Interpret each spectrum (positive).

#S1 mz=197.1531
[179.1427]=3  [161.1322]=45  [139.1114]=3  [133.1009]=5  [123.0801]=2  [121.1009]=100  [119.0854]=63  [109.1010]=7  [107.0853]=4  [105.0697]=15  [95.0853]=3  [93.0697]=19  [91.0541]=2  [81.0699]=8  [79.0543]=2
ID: Ion formula C12H21O2+; adduct and structure open. Eluted at 246 s.
Fragment ions: 161.1322 C12H17+ loss of 2 H2O | 133.1009 C10H13+ loss of C2H8O2 | 121.1009 C9H13+ loss of C3H8O2 | 119.0854 C9H11+ loss of C3H10O2 | 109.1010 C8H13+ loss of C4H8O2 | 105.0697 C8H9+ loss of C4H12O2 | 93.0697 C7H9+ loss of C5H12O2 | 81.0699 C6H9+ loss of C6H12O2

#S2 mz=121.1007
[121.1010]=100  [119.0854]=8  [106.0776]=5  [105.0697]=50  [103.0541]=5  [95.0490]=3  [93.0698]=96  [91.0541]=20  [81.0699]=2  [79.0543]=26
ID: Ion formula C9H13+; adduct and structure open. Eluted at 248 s.
Fragment ions: 121.1010 C9H13+ precursor | 105.0697 C8H9+ loss of CH4 | 93.0698 C7H9+ loss of C2H4 | 91.0541 C7H7+ loss of C2H6 | 79.0543 C6H7+ loss of C3H6

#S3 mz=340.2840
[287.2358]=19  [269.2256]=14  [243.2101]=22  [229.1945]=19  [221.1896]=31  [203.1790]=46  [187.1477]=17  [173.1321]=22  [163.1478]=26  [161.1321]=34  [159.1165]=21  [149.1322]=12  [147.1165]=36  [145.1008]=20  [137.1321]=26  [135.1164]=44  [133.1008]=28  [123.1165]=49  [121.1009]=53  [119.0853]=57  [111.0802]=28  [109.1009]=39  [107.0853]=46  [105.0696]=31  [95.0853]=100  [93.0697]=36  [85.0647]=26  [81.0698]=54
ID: Likely formula C20H34O3 ([M+NH4]+, ion C20H38NO3+). Eluted at 250 s.
Fragment ions: 287.2358 C20H31O+ loss of 2 H2O + NH3 | 269.2256 C20H29+ loss of H9NO3 | 243.2101 C18H27+ loss of C2H11NO3 | 229.1945 C17H25+ loss of C3H13NO3 | 221.1896 C15H25O+ loss of C5H13NO2 | 187.1477 C14H19+ loss of C6H19NO3 | 173.1321 C13H17+ loss of C7H21NO3 | 163.1478 C12H19+ loss of C8H19NO3 | 161.1321 C12H17+ loss of C8H21NO3 | 159.1165 C12H15+ loss of C8H23NO3 | 149.1322 C11H17+ loss of C9H21NO3 | 147.1165 C11H15+ loss of C9H23NO3 | 145.1008 C11H13+ loss of C9H25NO3 | 137.1321 C10H17+ | 135.1164 C10H15+ | 133.1008 C10H13+ | 123.1165 C9H15+ | 121.1009 C9H13+ | 119.0853 C9H11+ | 111.0802 C7H11O+ | 109.1009 C8H13+ | 107.0853 C8H11+ | 105.0696 C8H9+ | 95.0853 C7H11+ | 93.0697 C7H9+ | 85.0647 C5H9O+ | 81.0698 C6H9+

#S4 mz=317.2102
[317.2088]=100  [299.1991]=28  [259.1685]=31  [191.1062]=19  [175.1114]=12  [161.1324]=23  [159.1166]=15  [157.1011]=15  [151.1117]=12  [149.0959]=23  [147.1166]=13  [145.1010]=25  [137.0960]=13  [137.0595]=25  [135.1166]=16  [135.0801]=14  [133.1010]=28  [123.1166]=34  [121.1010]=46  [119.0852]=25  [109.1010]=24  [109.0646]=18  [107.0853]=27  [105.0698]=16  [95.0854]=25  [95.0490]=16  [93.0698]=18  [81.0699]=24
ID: Ion formula C20H29O3+; adduct and structure open. Eluted at 261 s.
Fragment ions: 317.2088 C20H29O3+ precursor | 299.1991 C20H27O2+ loss of H2O | 259.1685 C17H23O2+ loss of C3H6O | 191.1062 C12H15O2+ loss of C8H14O | 175.1114 C12H15O+ loss of C8H14O2 | 161.1324 C12H17+ loss of C8H12O3 | 159.1166 C12H15+ loss of C8H14O3 | 157.1011 C12H13+ loss of C8H16O3 | 151.1117 C10H15O+ loss of C10H14O2 | 149.0959 C10H13O+ loss of C10H16O2 | 147.1166 C11H15+ loss of C9H14O3 | 145.1010 C11H13+ loss of C9H16O3 | 137.0960 C9H13O+ loss of C11H16O2 | 137.0595 C8H9O2+ loss of C12H20O | 135.1166 C10H15+ loss of C10H14O3 | 135.0801 C9H11O+ loss of C11H18O2 | 133.1010 C10H13+ loss of C10H16O3 | 123.1166 C9H15+ loss of C11H14O3 | 121.1010 C9H13+ loss of C11H16O3 | 119.0852 C9H11+ loss of C11H18O3 | 109.1010 C8H13+ | 109.0646 C7H9O+ | 107.0853 C8H11+ | 105.0698 C8H9+ | 95.0854 C7H11+ | 95.0490 C6H7O+ | 93.0698 C7H9+ | 81.0699 C6H9+

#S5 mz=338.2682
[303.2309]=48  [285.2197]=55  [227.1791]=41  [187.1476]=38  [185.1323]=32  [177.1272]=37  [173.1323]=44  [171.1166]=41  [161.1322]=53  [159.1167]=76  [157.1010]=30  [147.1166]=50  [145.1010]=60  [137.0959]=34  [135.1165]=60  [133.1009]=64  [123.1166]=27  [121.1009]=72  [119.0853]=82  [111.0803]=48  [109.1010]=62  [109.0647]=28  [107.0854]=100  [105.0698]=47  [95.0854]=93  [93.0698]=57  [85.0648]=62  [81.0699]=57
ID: Likely formula C20H32O3 ([M+NH4]+, ion C20H36NO3+). Eluted at 260 s.
Fragment ions: 303.2309 C20H31O2+ loss of H2O + NH3 | 227.1791 C17H23+ loss of C3H13NO3 | 185.1323 C14H17+ loss of C6H19NO3 | 177.1272 C12H17O+ loss of C8H19NO2 | 173.1323 C13H17+ loss of C7H19NO3 | 171.1166 C13H15+ loss of C7H21NO3 | 161.1322 C12H17+ loss of C8H19NO3 | 159.1167 C12H15+ loss of C8H21NO3 | 157.1010 C12H13+ loss of C8H23NO3 | 147.1166 C11H15+ loss of C9H21NO3 | 145.1010 C11H13+ loss of C9H23NO3 | 137.0959 C9H13O+ | 135.1165 C10H15+ | 133.1009 C10H13+ | 123.1166 C9H15+ | 121.1009 C9H13+ | 119.0853 C9H11+ | 111.0803 C7H11O+ | 109.1010 C8H13+ | 109.0647 C7H9O+ | 107.0854 C8H11+ | 105.0698 C8H9+ | 95.0854 C7H11+ | 93.0698 C7H9+ | 85.0648 C5H9O+ | 81.0699 C6H9+

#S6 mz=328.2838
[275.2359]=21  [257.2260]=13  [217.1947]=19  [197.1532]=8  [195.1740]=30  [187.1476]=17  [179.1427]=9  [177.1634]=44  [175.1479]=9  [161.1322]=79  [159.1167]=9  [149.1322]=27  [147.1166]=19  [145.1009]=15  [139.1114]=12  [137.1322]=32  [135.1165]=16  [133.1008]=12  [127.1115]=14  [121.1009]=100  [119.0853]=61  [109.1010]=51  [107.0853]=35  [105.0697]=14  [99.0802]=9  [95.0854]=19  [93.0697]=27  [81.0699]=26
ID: Likely formula C19H34O3 ([M+NH4]+, ion C19H38NO3+). Eluted at 253 s.
Fragment ions: 275.2359 C19H31O+ loss of 2 H2O + NH3 | 257.2260 C19H29+ loss of H9NO3 | 217.1947 C16H25+ loss of C3H13NO3 | 197.1532 C12H21O2+ loss of C7H17NO | 195.1740 C13H23O+ loss of C6H15NO2 | 179.1427 C12H19O+ loss of C7H19NO2 | 177.1634 C13H21+ loss of C6H17NO3 | 175.1479 C13H19+ loss of C6H19NO3 | 161.1322 C12H17+ loss of C7H21NO3 | 159.1167 C12H15+ loss of C7H23NO3 | 149.1322 C11H17+ loss of C8H21NO3 | 147.1166 C11H15+ loss of C8H23NO3 | 145.1009 C11H13+ loss of C8H25NO3 | 139.1114 C9H15O+ loss of C10H23NO2 | 137.1322 C10H17+ loss of C9H21NO3 | 135.1165 C10H15+ loss of C9H23NO3 | 133.1008 C10H13+ loss of C9H25NO3 | 127.1115 C8H15O+ | 121.1009 C9H13+ | 119.0853 C9H11+ | 109.1010 C8H13+ | 107.0853 C8H11+ | 105.0697 C8H9+ | 99.0802 C6H11O+ | 95.0854 C7H11+ | 93.0697 C7H9+ | 81.0699 C6H9+

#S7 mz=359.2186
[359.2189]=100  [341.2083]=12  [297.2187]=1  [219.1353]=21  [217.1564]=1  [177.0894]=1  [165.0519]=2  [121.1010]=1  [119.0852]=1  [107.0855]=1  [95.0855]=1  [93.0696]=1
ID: Likely formula C20H32O4 ([M+Na]+, ion C20H32NaO4+). Eluted at 250 s.
Fragment ions: 359.2189 C20H32NaO4+ precursor | 341.2083 C20H30NaO3+ loss of H2O | 297.2187 C19H30NaO+ loss of CH2O3 | 219.1353 C12H20NaO2+ loss of C8H12O2 | 165.0519 C7H10NaO3+ loss of C13H22O | 121.1010 C9H13+ | 119.0852 C9H11+

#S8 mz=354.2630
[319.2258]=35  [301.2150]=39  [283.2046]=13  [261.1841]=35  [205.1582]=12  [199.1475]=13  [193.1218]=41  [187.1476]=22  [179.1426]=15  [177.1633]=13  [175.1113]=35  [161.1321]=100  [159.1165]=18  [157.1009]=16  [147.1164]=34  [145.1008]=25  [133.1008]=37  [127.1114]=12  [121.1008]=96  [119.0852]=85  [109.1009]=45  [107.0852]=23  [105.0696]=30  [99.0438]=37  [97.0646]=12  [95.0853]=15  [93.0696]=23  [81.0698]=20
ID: Ion formula C20H36NO4+; adduct and structure open. Eluted at 245 s.
Fragment ions: 319.2258 C20H31O3+ loss of H2O + NH3 | 301.2150 C20H29O2+ loss of 2 H2O + NH3 | 283.2046 C20H27O+ loss of H9NO3 | 261.1841 C17H25O2+ loss of C3H11NO2 | 205.1582 C14H21O+ loss of C6H15NO3 | 193.1218 C12H17O2+ loss of C8H19NO2 | 187.1476 C14H19+ loss of C6H17NO4 | 179.1426 C12H19O+ loss of C8H17NO3 | 177.1633 C13H21+ loss of C7H15NO4 | 175.1113 C12H15O+ loss of C8H21NO3 | 161.1321 C12H17+ loss of C8H19NO4 | 159.1165 C12H15+ loss of C8H21NO4 | 157.1009 C12H13+ loss of C8H23NO4 | 147.1164 C11H15+ | 145.1008 C11H13+ | 133.1008 C10H13+ | 127.1114 C8H15O+ | 121.1008 C9H13+ | 119.0852 C9H11+ | 109.1009 C8H13+ | 107.0852 C8H11+ | 105.0696 C8H9+ | 99.0438 C5H7O2+ | 97.0646 C6H9O+ | 95.0853 C7H11+ | 93.0696 C7H9+ | 81.0698 C6H9+

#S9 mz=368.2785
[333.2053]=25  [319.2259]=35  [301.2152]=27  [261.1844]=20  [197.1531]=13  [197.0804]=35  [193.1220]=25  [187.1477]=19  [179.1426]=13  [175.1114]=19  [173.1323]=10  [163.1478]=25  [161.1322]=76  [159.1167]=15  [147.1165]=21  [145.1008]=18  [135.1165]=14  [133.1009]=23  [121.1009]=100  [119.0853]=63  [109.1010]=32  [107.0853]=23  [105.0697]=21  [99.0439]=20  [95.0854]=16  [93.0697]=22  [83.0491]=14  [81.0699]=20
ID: Likely formula C21H34O4 ([M+NH4]+, ion C21H38NO4+). Eluted at 247 s.
Fragment ions: 319.2259 C20H31O3+ loss of CH7NO | 301.2152 C20H29O2+ loss of CH9NO2 | 197.1531 C12H21O2+ loss of C9H17NO2 | 197.0804 C10H13O4+ loss of C11H25N | 193.1220 C12H17O2+ loss of C9H21NO2 | 187.1477 C14H19+ loss of C7H19NO4 | 179.1426 C12H19O+ loss of C9H19NO3 | 175.1114 C12H15O+ loss of C9H23NO3 | 173.1323 C13H17+ loss of C8H21NO4 | 163.1478 C12H19+ | 161.1322 C12H17+ | 159.1167 C12H15+ | 147.1165 C11H15+ | 145.1008 C11H13+ | 135.1165 C10H15+ | 133.1009 C10H13+ | 121.1009 C9H13+ | 119.0853 C9H11+ | 109.1010 C8H13+ | 107.0853 C8H11+ | 105.0697 C8H9+ | 99.0439 C5H7O2+ | 95.0854 C7H11+ | 93.0697 C7H9+ | 83.0491 C5H7O+ | 81.0699 C6H9+

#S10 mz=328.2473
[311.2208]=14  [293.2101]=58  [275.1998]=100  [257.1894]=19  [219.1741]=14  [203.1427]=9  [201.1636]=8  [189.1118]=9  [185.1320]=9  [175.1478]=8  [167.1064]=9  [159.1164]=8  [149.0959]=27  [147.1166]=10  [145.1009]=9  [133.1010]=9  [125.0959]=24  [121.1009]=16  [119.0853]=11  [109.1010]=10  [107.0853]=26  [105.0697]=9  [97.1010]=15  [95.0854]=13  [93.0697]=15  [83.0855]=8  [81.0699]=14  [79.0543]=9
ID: Ion formula C18H34NO4+; adduct and structure open. Eluted at 256 s.
Fragment ions: 311.2208 C18H31O4+ loss of NH3 | 293.2101 C18H29O3+ loss of H2O + NH3 | 275.1998 C18H27O2+ loss of 2 H2O + NH3 | 257.1894 C18H25O+ loss of H9NO3 | 219.1741 C15H23O+ loss of C3H11NO3 | 201.1636 C15H21+ loss of C3H13NO4 | 189.1118 C9H17O4+ loss of C9H17N | 175.1478 C13H19+ loss of C5H15NO4 | 167.1064 C10H15O2+ loss of C8H19NO2 | 159.1164 C12H15+ loss of C6H19NO4 | 149.0959 C10H13O+ loss of C8H21NO3 | 147.1166 C11H15+ loss of C7H19NO4 | 145.1009 C11H13+ loss of C7H21NO4 | 133.1010 C10H13+ loss of C8H21NO4 | 125.0959 C8H13O+ | 121.1009 C9H13+ | 119.0853 C9H11+ | 109.1010 C8H13+ | 107.0853 C8H11+ | 105.0697 C8H9+ | 97.1010 C7H13+ | 95.0854 C7H11+ | 93.0697 C7H9+ | 83.0855 C6H11+ | 81.0699 C6H9+ | 79.0543 C6H7+

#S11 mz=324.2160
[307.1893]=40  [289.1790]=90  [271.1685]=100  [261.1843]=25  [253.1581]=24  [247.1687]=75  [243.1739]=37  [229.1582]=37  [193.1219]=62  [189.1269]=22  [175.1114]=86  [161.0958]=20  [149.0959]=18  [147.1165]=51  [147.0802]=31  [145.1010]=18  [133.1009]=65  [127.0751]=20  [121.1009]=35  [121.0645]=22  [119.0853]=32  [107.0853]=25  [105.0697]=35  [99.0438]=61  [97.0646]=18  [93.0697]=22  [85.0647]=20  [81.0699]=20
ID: Likely formula C18H26O4 ([M+NH4]+, ion C18H30NO4+). Eluted at 256 s.
Fragment ions: 307.1893 C18H27O4+ loss of NH3 | 289.1790 C18H25O3+ loss of H2O + NH3 | 271.1685 C18H23O2+ loss of 2 H2O + NH3 | 261.1843 C17H25O2+ loss of CH5NO2 | 253.1581 C18H21O+ loss of H9NO3 | 247.1687 C16H23O2+ loss of C2H7NO2 | 243.1739 C17H23O+ loss of CH7NO3 | 229.1582 C16H21O+ loss of C2H9NO3 | 193.1219 C12H17O2+ loss of C6H13NO2 | 189.1269 C13H17O+ loss of C5H13NO3 | 175.1114 C12H15O+ loss of C6H15NO3 | 161.0958 C11H13O+ loss of C7H17NO3 | 149.0959 C10H13O+ loss of C8H17NO3 | 147.1165 C11H15+ loss of C7H15NO4 | 147.0802 C10H11O+ loss of C8H19NO3 | 145.1010 C11H13+ loss of C7H17NO4 | 133.1009 C10H13+ loss of C8H17NO4 | 127.0751 C7H11O2+ loss of C11H19NO2 | 121.1009 C9H13+ | 121.0645 C8H9O+ | 119.0853 C9H11+ | 107.0853 C8H11+ | 105.0697 C8H9+ | 99.0438 C5H7O2+ | 97.0646 C6H9O+ | 93.0697 C7H9+ | 85.0647 C5H9O+ | 81.0699 C6H9+

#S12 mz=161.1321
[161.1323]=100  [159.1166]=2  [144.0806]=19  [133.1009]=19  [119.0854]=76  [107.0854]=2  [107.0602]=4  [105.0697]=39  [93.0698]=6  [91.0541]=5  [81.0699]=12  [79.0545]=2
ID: Ion formula C12H17+; adduct and structure open. Co-elutes with S8, which gives this ion as a fragment: possibly formed in the source. Eluted at 247 s.
Fragment ions: 161.1323 C12H17+ precursor | 133.1009 C10H13+ loss of C2H4 | 119.0854 C9H11+ loss of C3H6 | 105.0697 C8H9+ loss of C4H8 | 93.0698 C7H9+ loss of C5H8 | 91.0541 C7H7+ loss of C5H10 | 81.0699 C6H9+ loss of C6H8

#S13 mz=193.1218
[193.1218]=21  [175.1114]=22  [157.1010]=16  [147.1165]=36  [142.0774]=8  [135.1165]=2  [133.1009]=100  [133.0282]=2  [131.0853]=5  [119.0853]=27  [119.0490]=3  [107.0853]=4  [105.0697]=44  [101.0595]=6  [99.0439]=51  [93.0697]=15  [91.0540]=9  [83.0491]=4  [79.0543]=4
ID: Ion formula C12H17O2+; adduct and structure open. Possibly an in-source product of S8. Eluted at 246 s.
Fragment ions: 193.1218 C12H17O2+ precursor | 175.1114 C12H15O+ loss of H2O | 157.1010 C12H13+ loss of 2 H2O | 147.1165 C11H15+ loss of CH2O2 | 133.1009 C10H13+ loss of C2H4O2 | 131.0853 C10H11+ loss of C2H6O2 | 119.0853 C9H11+ loss of C3H6O2 | 107.0853 C8H11+ loss of C4H6O2 | 105.0697 C8H9+ loss of C4H8O2 | 101.0595 C5H9O2+ loss of C7H8 | 99.0439 C5H7O2+ loss of C7H10 | 93.0697 C7H9+ loss of C5H8O2 | 91.0540 C7H7+ loss of C5H10O2 | 83.0491 C5H7O+ loss of C7H10O | 79.0543 C6H7+ loss of C6H10O2

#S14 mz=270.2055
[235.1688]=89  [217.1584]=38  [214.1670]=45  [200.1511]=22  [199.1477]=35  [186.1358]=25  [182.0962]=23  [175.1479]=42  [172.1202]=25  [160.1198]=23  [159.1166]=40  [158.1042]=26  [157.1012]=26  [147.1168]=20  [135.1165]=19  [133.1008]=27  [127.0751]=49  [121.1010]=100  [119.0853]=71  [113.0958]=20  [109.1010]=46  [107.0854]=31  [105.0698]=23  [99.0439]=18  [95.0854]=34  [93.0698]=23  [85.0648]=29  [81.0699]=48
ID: Likely formula C15H24O3 ([M+NH4]+, ion C15H28NO3+). Eluted at 248 s.
Fragment ions: 235.1688 C15H23O2+ loss of H2O + NH3 | 217.1584 C15H21O+ loss of 2 H2O + NH3 | 199.1477 C15H19+ loss of H9NO3 | 175.1479 C13H19+ loss of C2H9NO3 | 159.1166 C12H15+ loss of C3H13NO3 | 157.1012 C12H13+ loss of C3H15NO3 | 147.1168 C11H15+ loss of C4H13NO3 | 135.1165 C10H15+ loss of C5H13NO3 | 133.1008 C10H13+ loss of C5H15NO3 | 127.0751 C7H11O2+ loss of C8H17NO | 121.1010 C9H13+ loss of C6H15NO3 | 119.0853 C9H11+ loss of C6H17NO3 | 113.0958 C7H13O+ loss of C8H15NO2 | 109.1010 C8H13+ loss of C7H15NO3 | 107.0854 C8H11+ loss of C7H17NO3 | 105.0698 C8H9+ loss of C7H19NO3 | 99.0439 C5H7O2+ loss of C10H21NO | 95.0854 C7H11+ loss of C8H17NO3 | 93.0698 C7H9+ loss of C8H19NO3 | 85.0648 C5H9O+ loss of C10H19NO2 | 81.0699 C6H9+ loss of C9H19NO3

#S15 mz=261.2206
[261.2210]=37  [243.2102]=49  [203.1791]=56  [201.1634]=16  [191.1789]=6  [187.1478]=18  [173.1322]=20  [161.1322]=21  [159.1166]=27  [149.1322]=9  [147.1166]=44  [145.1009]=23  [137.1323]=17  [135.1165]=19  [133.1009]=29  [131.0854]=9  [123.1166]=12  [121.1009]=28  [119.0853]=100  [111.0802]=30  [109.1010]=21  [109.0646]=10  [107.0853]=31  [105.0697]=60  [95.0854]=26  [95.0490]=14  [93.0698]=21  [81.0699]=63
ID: Ion formula C18H29O+; adduct and structure open. Eluted at 252 s.
Fragment ions: 261.2210 C18H29O+ precursor | 243.2102 C18H27+ loss of H2O | 203.1791 C15H23+ loss of C3H6O | 201.1634 C15H21+ loss of C3H8O | 191.1789 C14H23+ loss of C4H6O | 187.1478 C14H19+ loss of C4H10O | 173.1322 C13H17+ loss of C5H12O | 161.1322 C12H17+ loss of C6H12O | 159.1166 C12H15+ loss of C6H14O | 149.1322 C11H17+ loss of C7H12O | 147.1166 C11H15+ loss of C7H14O | 145.1009 C11H13+ loss of C7H16O | 137.1323 C10H17+ loss of C8H12O | 135.1165 C10H15+ loss of C8H14O | 133.1009 C10H13+ loss of C8H16O | 131.0854 C10H11+ loss of C8H18O | 123.1166 C9H15+ loss of C9H14O | 121.1009 C9H13+ loss of C9H16O | 119.0853 C9H11+ loss of C9H18O | 111.0802 C7H11O+ loss of C11H18 | 109.1010 C8H13+ loss of C10H16O | 109.0646 C7H9O+ loss of C11H20 | 107.0853 C8H11+ loss of C10H18O | 105.0697 C8H9+ loss of C10H20O | 95.0854 C7H11+ loss of C11H18O | 95.0490 C6H7O+ loss of C12H22 | 93.0698 C7H9+ loss of C11H20O | 81.0699 C6H9+ loss of C12H20O

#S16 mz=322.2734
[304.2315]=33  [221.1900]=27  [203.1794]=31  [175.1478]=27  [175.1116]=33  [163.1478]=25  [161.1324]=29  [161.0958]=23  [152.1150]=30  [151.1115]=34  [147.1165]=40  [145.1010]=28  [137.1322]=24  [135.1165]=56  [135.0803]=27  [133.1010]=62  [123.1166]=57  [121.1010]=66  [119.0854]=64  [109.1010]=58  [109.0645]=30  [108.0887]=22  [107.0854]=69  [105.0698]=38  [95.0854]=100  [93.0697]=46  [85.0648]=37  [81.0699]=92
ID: Likely formula C20H32O2 ([M+NH4]+, ion C20H36NO2+). Eluted at 253 s.
Fragment ions: 221.1900 C15H25O+ loss of C5H11NO | 203.1794 C15H23+ loss of C5H13NO2 | 175.1478 C13H19+ loss of C7H17NO2 | 175.1116 C12H15O+ loss of C8H21NO | 163.1478 C12H19+ loss of C8H17NO2 | 161.1324 C12H17+ loss of C8H19NO2 | 161.0958 C11H13O+ loss of C9H23NO | 151.1115 C10H15O+ loss of C10H21NO | 147.1165 C11H15+ loss of C9H21NO2 | 145.1010 C11H13+ loss of C9H23NO2 | 137.1322 C10H17+ loss of C10H19NO2 | 135.1165 C10H15+ loss of C10H21NO2 | 135.0803 C9H11O+ loss of C11H25NO | 133.1010 C10H13+ loss of C10H23NO2 | 123.1166 C9H15+ loss of C11H21NO2 | 121.1010 C9H13+ | 119.0854 C9H11+ | 109.1010 C8H13+ | 109.0645 C7H9O+ | 107.0854 C8H11+ | 105.0698 C8H9+ | 95.0854 C7H11+ | 93.0697 C7H9+ | 85.0648 C5H9O+ | 81.0699 C6H9+

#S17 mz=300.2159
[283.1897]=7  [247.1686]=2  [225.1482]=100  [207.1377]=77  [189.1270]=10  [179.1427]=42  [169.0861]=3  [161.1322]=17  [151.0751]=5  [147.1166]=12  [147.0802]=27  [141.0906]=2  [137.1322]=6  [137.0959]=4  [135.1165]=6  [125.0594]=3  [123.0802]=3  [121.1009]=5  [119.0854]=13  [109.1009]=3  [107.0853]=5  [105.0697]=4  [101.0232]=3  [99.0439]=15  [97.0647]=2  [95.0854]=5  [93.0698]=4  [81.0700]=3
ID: Likely formula C16H26O4 ([M+NH4]+, ion C16H30NO4+). Eluted at 246 s.
Fragment ions: 283.1897 C16H27O4+ loss of NH3 | 225.1482 C13H21O3+ loss of C3H9NO | 207.1377 C13H19O2+ loss of C3H11NO2 | 189.1270 C13H17O+ loss of C3H13NO3 | 179.1427 C12H19O+ loss of C4H11NO3 | 161.1322 C12H17+ loss of C4H13NO4 | 151.0751 C9H11O2+ loss of C7H19NO2 | 147.1166 C11H15+ loss of C5H15NO4 | 147.0802 C10H11O+ loss of C6H19NO3 | 137.1322 C10H17+ loss of C6H13NO4 | 135.1165 C10H15+ loss of C6H15NO4 | 121.1009 C9H13+ loss of C7H17NO4 | 119.0854 C9H11+ loss of C7H19NO4 | 107.0853 C8H11+ loss of C8H19NO4 | 105.0697 C8H9+ loss of C8H21NO4 | 99.0439 C5H7O2+ | 95.0854 C7H11+

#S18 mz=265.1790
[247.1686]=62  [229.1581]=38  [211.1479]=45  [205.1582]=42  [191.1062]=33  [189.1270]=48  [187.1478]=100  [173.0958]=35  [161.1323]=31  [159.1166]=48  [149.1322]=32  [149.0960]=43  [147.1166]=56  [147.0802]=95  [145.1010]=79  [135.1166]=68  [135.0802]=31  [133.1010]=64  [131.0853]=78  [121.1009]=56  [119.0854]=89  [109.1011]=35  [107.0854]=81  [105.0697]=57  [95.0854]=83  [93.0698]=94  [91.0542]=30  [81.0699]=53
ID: Ion formula C16H25O3+; adduct and structure open. Eluted at 254 s.
Fragment ions: 247.1686 C16H23O2+ loss of H2O | 229.1581 C16H21O+ loss of 2 H2O | 211.1479 C16H19+ loss of 3 H2O | 205.1582 C14H21O+ loss of C2H4O2 | 191.1062 C12H15O2+ loss of C4H10O | 189.1270 C13H17O+ loss of C3H8O2 | 187.1478 C14H19+ loss of C2H6O3 | 161.1323 C12H17+ loss of C4H8O3 | 159.1166 C12H15+ loss of C4H10O3 | 149.1322 C11H17+ loss of C5H8O3 | 149.0960 C10H13O+ loss of C6H12O2 | 147.1166 C11H15+ loss of C5H10O3 | 147.0802 C10H11O+ loss of C6H14O2 | 145.1010 C11H13+ loss of C5H12O3 | 135.1166 C10H15+ loss of C6H10O3 | 135.0802 C9H11O+ loss of C7H14O2 | 133.1010 C10H13+ loss of C6H12O3 | 131.0853 C10H11+ loss of C6H14O3 | 121.1009 C9H13+ loss of C7H12O3 | 119.0854 C9H11+ loss of C7H14O3 | 109.1011 C8H13+ loss of C8H12O3 | 107.0854 C8H11+ loss of C8H14O3 | 105.0697 C8H9+ loss of C8H16O3 | 95.0854 C7H11+ loss of C9H14O3 | 93.0698 C7H9+ loss of C9H16O3 | 91.0542 C7H7+ loss of C9H18O3 | 81.0699 C6H9+ loss of C10H16O3

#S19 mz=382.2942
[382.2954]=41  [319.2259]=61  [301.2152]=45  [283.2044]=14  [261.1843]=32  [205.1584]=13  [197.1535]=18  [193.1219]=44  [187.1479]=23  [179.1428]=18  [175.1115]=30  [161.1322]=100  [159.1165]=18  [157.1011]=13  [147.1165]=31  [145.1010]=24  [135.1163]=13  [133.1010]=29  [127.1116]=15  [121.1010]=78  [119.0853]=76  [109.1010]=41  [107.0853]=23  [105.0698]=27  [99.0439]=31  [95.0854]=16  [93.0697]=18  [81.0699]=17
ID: Ion formula probably C22H40NO4+. Eluted at 245 s.
Fragment ions: 382.2954 C22H40NO4+ precursor | 319.2259 C20H31O3+ loss of C2H9NO | 301.2152 C20H29O2+ loss of C2H11NO2 | 283.2044 C20H27O+ loss of C2H13NO3 | 205.1584 C14H21O+ loss of C8H19NO3 | 197.1535 C12H21O2+ loss of C10H19NO2 | 193.1219 C12H17O2+ loss of C10H23NO2 | 187.1479 C14H19+ loss of C8H21NO4 | 179.1428 C12H19O+ | 175.1115 C12H15O+ | 161.1322 C12H17+ | 159.1165 C12H15+ | 157.1011 C12H13+ | 147.1165 C11H15+ | 145.1010 C11H13+ | 135.1163 C10H15+ | 133.1010 C10H13+ | 127.1116 C8H15O+ | 121.1010 C9H13+ | 119.0853 C9H11+ | 109.1010 C8H13+ | 107.0853 C8H11+ | 105.0698 C8H9+ | 99.0439 C5H7O2+ | 95.0854 C7H11+ | 93.0697 C7H9+ | 81.0699 C6H9+

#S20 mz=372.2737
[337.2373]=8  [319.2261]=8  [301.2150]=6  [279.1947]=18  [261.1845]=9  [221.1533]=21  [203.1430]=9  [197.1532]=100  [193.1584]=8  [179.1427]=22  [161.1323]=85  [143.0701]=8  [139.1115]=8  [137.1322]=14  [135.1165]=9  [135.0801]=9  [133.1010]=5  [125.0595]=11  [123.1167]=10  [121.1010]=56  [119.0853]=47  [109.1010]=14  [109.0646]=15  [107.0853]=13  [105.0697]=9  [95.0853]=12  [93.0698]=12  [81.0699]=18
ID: Likely formula C20H34O5 ([M+NH4]+, ion C20H38NO5+). Eluted at 249 s.
Ranked candidates for C20H34O5 [M+NH4]+: CCC1OC(=O)C(C)=CC(C)C(O)C(C)CCC(=O)C(C)C(O)C1C, p=0.07 | CC(=O)CCC(C=CC(C)(O)CC(O)C=C(C)CCC(=O)O)C(C)C, p=0.04 | CCC1OC2C(C)CC3(CC(C)C(C)C(CC(C)=O)O3)OC2OC1C, p=0.03 | CCC(O)C(C)C=CC(=O)C(C)CC(C)C1OC(=O)C(C)C(O)C1C (in silico), p=0.03 | something else, p=0.83
Fragment ions: 337.2373 C20H33O4+ loss of H2O + NH3 | 319.2261 C20H31O3+ loss of 2 H2O + NH3 | 301.2150 C20H29O2+ loss of H9NO3 | 279.1947 C17H27O3+ loss of C3H11NO2 | 261.1845 C17H25O2+ loss of C3H13NO3 | 203.1430 C14H19O+ loss of C6H19NO4 | 197.1532 C12H21O2+ loss of C8H17NO3 | 193.1584 C13H21O+ loss of C7H17NO4 | 179.1427 C12H19O+ loss of C8H19NO4 | 161.1323 C12H17+ | 143.0701 C7H11O3+ | 139.1115 C9H15O+ | 137.1322 C10H17+ | 135.1165 C10H15+ | 135.0801 C9H11O+ | 133.1010 C10H13+ | 125.0595 C7H9O2+ | 123.1167 C9H15+ | 121.1010 C9H13+ | 119.0853 C9H11+ | 109.1010 C8H13+ | 109.0646 C7H9O+ | 107.0853 C8H11+ | 105.0697 C8H9+ | 95.0853 C7H11+ | 93.0698 C7H9+ | 81.0699 C6H9+

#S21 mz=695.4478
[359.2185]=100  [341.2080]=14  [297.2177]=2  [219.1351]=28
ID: Ion formula C40H64NaO8+; adduct and structure open. Eluted at 247 s.
Fragment ions: 359.2185 C20H32NaO4+ | 341.2080 C20H30NaO3+ | 219.1351 C12H20NaO2+

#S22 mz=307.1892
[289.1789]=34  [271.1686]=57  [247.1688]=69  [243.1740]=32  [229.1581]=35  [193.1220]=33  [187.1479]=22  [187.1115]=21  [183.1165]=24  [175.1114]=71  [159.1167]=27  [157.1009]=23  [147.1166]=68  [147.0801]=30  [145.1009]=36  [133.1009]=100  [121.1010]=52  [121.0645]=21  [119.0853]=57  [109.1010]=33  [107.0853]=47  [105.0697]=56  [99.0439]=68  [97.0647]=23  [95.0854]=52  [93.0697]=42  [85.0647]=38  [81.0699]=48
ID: Ion formula C18H27O4+; adduct and structure open. Eluted at 255 s.
Fragment ions: 289.1789 C18H25O3+ loss of H2O | 271.1686 C18H23O2+ loss of 2 H2O | 247.1688 C16H23O2+ loss of C2H4O2 | 243.1740 C17H23O+ loss of CH2O2 + H2O | 229.1581 C16H21O+ loss of C2H6O3 | 193.1220 C12H17O2+ loss of C6H10O2 | 187.1479 C14H19+ loss of C4H8O4 | 187.1115 C13H15O+ loss of C5H12O3 | 175.1114 C12H15O+ loss of C6H12O3 | 159.1167 C12H15+ loss of C6H12O4 | 157.1009 C12H13+ loss of C6H14O4 | 147.1166 C11H15+ loss of C7H12O4 | 147.0801 C10H11O+ loss of C8H16O3 | 145.1009 C11H13+ loss of C7H14O4 | 133.1009 C10H13+ loss of C8H14O4 | 121.1010 C9H13+ loss of C9H14O4 | 121.0645 C8H9O+ loss of C10H18O3 | 119.0853 C9H11+ loss of C9H16O4 | 109.1010 C8H13+ loss of C10H14O4 | 107.0853 C8H11+ | 105.0697 C8H9+ | 99.0439 C5H7O2+ | 97.0647 C6H9O+ | 95.0854 C7H11+ | 93.0697 C7H9+ | 85.0647 C5H9O+ | 81.0699 C6H9+

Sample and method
Mass spectrometer: Q Exactive
Sample: run type: standard; extract: methanol-water (1:1); material: tobacco stain extract; method: C18 reverse phase, ESI positive, Q Exactive
Dataset: phase2 1000 teeth
MassIVE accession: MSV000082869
